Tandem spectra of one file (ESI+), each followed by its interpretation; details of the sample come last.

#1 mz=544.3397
- BIG PEAKS, > 20 %: 104.1068 [C5H14NO+]; 184.0730 [C5H15NO4P+]; 544.3401 [C28H51NO7P+ (precursor)]
- MID-SIZE PEAKS, 5–20 %: 124.9993 [C2H6O4P+]; 185.0754
- SMALL PEAKS, ≤ 5 %: 86.0966; 105.1100; 217.0572; 258.1126; 526.3273 [C28H49NO6P+ (loss of H2O)]
What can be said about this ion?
lysophosphatidylcholine; LPC 20:4; C28H50NO7P; [M+H]+. tR 6.8 min.

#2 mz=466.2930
- BIG PEAKS, > 20 %: 325.2734 [C20H37O3+]; 326.2753
- MID-SIZE PEAKS, 5–20 %: 104.1068 [C5H14NO+]; 184.0751 [C12H10NO+]; 294.2777 [C19H36NO+]
- SMALL PEAKS, ≤ 5 %: 95.0839; 97.1037; 98.9819; 124.9970; 135.1141; 155.0093; 233.2277; 295.2792; 327.2806
Which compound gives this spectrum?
The ion is C22H45NO7P+. Class: Glycerophospholipids. (p = 1.00). tR 6.9 min.

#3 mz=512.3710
- BIG PEAKS, > 20 %: 104.1069 [C5H14NO+]; 124.9992 [C2H6O4P+]; 184.0727 [C5H15NO4P+]; 258.1094 [C8H21NO6P+]; 480.3447 [C24H51NO6P+ (loss of CH4O)]
- MID-SIZE PEAKS, 5–20 %: 181.0253 [C5H10O5P+]; 240.0999 [C8H19NO5P+]; 259.1139; 481.3506
- SMALL PEAKS, ≤ 5 %: 86.0961 [C5H12N+]; 105.1090; 166.0616; 185.0757; 482.3483
What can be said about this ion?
C25H55NO7P+; most likely C25H54NO7P as [M+H]+. No structure assigned. Class: Glycerophospholipids. (p = 0.99). tR 7.1 min.
Candidates for C25H54NO7P [M+H]+, with the chance of each: 1-O-(2-methoxyhexadecyl)-glycerol-3-phosphocholine, CCCCCCCCCCCCCCC(COCC(O)COP(=O)([O-])OCC[N+](C)(C)C)OC (23%); CCCCCCCCCCCCCCCC(OC)OCC(O)COP(=O)([O-])OCC[N+](C)(C)C (in silico) (13%); other (64%)

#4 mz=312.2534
- BIG PEAKS, > 20 %: 81.0704 [C6H9+]; 91.0535 [C7H7+]; 93.0699 [C7H9+]; 95.0858 [C7H11+]; 105.0699 [C8H9+]; 107.0852 [C8H11+]; 110.0964 [C7H12N+]; 119.0852 [C9H11+]; 120.0809 [C8H10N+]; 122.0952 [C8H12N+]; 133.1005 [C10H13+]; 134.0974; 135.1162 [C10H15+]; 136.1115 [C9H14N+]; 150.1268 [C10H16N+]; 161.1311 [C12H17+]; 176.1440; 178.1594 [C12H20N+]; 294.2419 [C18H32NO2+ (loss of H2O)]
- MID-SIZE PEAKS, 5–20 %: 69.0702 [C5H9+]; 79.0545 [C6H7+]; 96.0826; 108.0815; 109.1000 [C8H13+]; 117.0691 [C9H9+]; 121.1004 [C9H13+]; 124.1100; 137.1314 [C10H17+]; 149.1216; 162.1304; 171.1155 [C13H15+]; 179.1621; 188.1439; 250.2497; 295.2483; 312.2525 [C18H34NO3+ (precursor)]
Identity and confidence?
The ion is C18H34NO3+. (p = 0.98). tR 7.0 min.

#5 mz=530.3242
- BIG PEAKS, > 20 %: 389.3059; 390.3076; 475.2757
- MID-SIZE PEAKS, 5–20 %: 67.0528; 91.0549 [C7H7+]; 93.0692 [C7H9+]; 104.1047; 107.0827; 109.1020; 133.1002 [C10H13+]; 358.3038
- SMALL PEAKS, ≤ 5 %: 121.0985; 221.0231
Identity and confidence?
Level 3: LPE 22:4 | C27H48NO7P | [M+H]+. tR 7.2 min.

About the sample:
Source given for the study: food metagenome
MS platform: maXis
Extract: ethanol-water (19:1)
Method: C18 RP-UHPLC, positive ESI, maXis Impact
Strain: Kroger brand
Material: ground meat
Title: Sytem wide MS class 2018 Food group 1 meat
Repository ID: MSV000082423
